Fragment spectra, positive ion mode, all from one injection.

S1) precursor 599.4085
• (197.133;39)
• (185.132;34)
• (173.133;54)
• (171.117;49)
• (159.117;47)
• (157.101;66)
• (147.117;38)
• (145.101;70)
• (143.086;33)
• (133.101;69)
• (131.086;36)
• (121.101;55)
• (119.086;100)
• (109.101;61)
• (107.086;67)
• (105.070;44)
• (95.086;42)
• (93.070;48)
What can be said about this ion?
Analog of Astaxanthin (CC(C=CC=C(C)C=CC1C(C)C(=O)C(=O)CC1(C)C)=CC=CC=C(C)C=CC=C(C)C=CC1C(C)C(=O)C(=O)CC1(C)C); mass difference +2.0157, +H2. 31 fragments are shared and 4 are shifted. Formula C40H54O4, [M+H]+. Reads as two more hydrogens (a reduced form). The scaffold is a hypothesis. It comes off at 628 s.
Annotated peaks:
  93.070: C7H9+
  95.086: C7H11+
  105.070: C8H9+
  107.086: C8H11+
  109.101: C8H13+
  119.086: C9H11+
  121.101: C9H13+
  131.086: C10H11+
  133.101: C10H13+
  143.086: C11H11+
  145.101: C11H13+
  147.117: C11H15+
  157.101: C12H13+
  159.117: C12H15+
  171.117: C13H15+
  173.133: C13H17+
  185.132: C14H17+
  197.133: C15H17+

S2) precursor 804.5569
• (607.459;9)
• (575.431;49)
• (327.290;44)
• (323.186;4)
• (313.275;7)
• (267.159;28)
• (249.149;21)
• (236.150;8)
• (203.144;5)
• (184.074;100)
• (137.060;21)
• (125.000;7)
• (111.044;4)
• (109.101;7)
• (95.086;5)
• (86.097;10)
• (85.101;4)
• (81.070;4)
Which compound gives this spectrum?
Fragments are those of a phosphatidylcholine. Mass fits PC 38:7, C46H78NO8P, as [M+H]+. It comes off at 637 s.
Annotated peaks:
  81.070: C6H9+
  86.097: C5H12N+
  95.086: C7H11+
  109.101: C8H13+
  125.000: C2H6O4P+
  137.060: C8H9O2+
  184.074: C5H15NO4P+
  203.144: C14H19O+
  236.150: C10H22NO5+
  249.149: C15H21O3+
  267.159: C15H23O4+
  313.275: C19H37O3+
  327.290: C20H39O3+

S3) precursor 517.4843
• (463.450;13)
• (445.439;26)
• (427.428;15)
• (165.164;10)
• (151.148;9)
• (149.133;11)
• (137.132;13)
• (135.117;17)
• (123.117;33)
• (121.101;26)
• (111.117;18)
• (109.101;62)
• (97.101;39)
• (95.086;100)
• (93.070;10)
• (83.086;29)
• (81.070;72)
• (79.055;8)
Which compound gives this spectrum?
Likely formula C31H64O5 ([M+H]+, ion C31H65O5+). Likely class: Fatty Acyls. It comes off at 621 s.
Annotated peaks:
  79.055: C6H7+
  81.070: C6H9+
  83.086: C6H11+
  93.070: C7H9+
  95.086: C7H11+
  97.101: C7H13+
  109.101: C8H13+
  111.117: C8H15+
  121.101: C9H13+
  123.117: C9H15+
  135.117: C10H15+
  137.132: C10H17+
  149.133: C11H17+
  151.148: C11H19+
  165.164: C12H21+
  445.439: C31H57O+ (loss of H8O4)
  463.450: C31H59O2+ (loss of 3 H2O)

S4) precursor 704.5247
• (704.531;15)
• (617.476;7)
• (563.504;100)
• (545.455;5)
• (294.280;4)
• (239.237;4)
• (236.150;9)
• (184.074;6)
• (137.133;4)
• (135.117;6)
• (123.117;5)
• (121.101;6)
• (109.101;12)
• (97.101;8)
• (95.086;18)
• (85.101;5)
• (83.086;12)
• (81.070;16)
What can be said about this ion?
Composition C38H75NO8P+; not identified further. Likely class: Glycerophospholipids. It comes off at 619 s.
Annotated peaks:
  81.070: C6H9+
  83.086: C6H11+
  85.101: C6H13+
  95.086: C7H11+
  97.101: C7H13+
  109.101: C8H13+
  121.101: C9H13+
  123.117: C9H15+
  135.117: C10H15+
  184.074: C5H15NO4P+
  236.150: C10H22NO5+
  239.237: C16H31O+
  294.280: C19H36NO+
  545.455: C35H61O4+
  563.504: C36H67O4+
  704.531: C38H75NO8P+ precursor

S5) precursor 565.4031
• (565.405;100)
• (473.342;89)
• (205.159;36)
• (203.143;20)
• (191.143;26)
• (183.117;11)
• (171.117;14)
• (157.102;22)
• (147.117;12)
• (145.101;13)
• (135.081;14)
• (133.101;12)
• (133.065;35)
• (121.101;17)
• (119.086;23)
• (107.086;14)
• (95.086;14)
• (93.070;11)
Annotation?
Canthaxanthin (Euglenanone), CC(C=CC=C(C)C=CC1=C(C)C(=O)CCC1(C)C)=CC=CC=C(C)C=CC=C(C)C=CC1=C(C)C(=O)CCC1(C)C or a close isomer (C40H52O2, [M+H]+). Likely class: Prenol lipids. It comes off at 630 s.
Annotated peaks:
  93.070: C7H9+
  95.086: C7H11+
  107.086: C8H11+
  119.086: C9H11+
  121.101: C9H13+
  133.065: C9H9O+
  133.101: C10H13+
  135.081: C9H11O+
  145.101: C11H13+
  147.117: C11H15+
  157.102: C12H13+
  171.117: C13H15+
  183.117: C14H15+
  191.143: C13H19O+
  203.143: C14H19O+
  205.159: C14H21O+
  473.342: C33H45O2+ (loss of C7H8)
  565.405: C40H53O2+ precursor
Ranked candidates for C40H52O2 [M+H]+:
  16% Canthaxanthin (Euglenanone), CC(C=CC=C(C)C=CC1=C(C)C(=O)CCC1(C)C)=CC=CC=C(C)C=CC=C(C)C=CC1=C(C)C(=O)CCC1(C)C
  6% CC(C=CC=C(C)C=CC1=CC(=O)C(C)CC1(C)C)=CC=CC=C(C)C=CC=C(C)C=CC1=C(C)C(=O)CCC1(C)C
  5% CC(C=CC=C(C)C=CC1=C(C)CC(=O)CC1(C)C)=CC=CC=C(C)C=CC=C(C)C=CC1=C(C)CC(=O)CC1(C)C
  4% CC(=O)C1=C(C=CC(C)=CC=CC(C)=CC=CC=C(C)C=CC=C(C)C=CC2=C(C(C)=O)CCC2(C)C)C(C)(C)CC1
  69% something else

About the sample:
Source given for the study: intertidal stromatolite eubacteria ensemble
MS platform: Q Exactive
Preparation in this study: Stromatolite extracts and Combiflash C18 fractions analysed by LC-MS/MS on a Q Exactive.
This injection: setting: intertidal pool; material: stromatolite; flag: 3
Data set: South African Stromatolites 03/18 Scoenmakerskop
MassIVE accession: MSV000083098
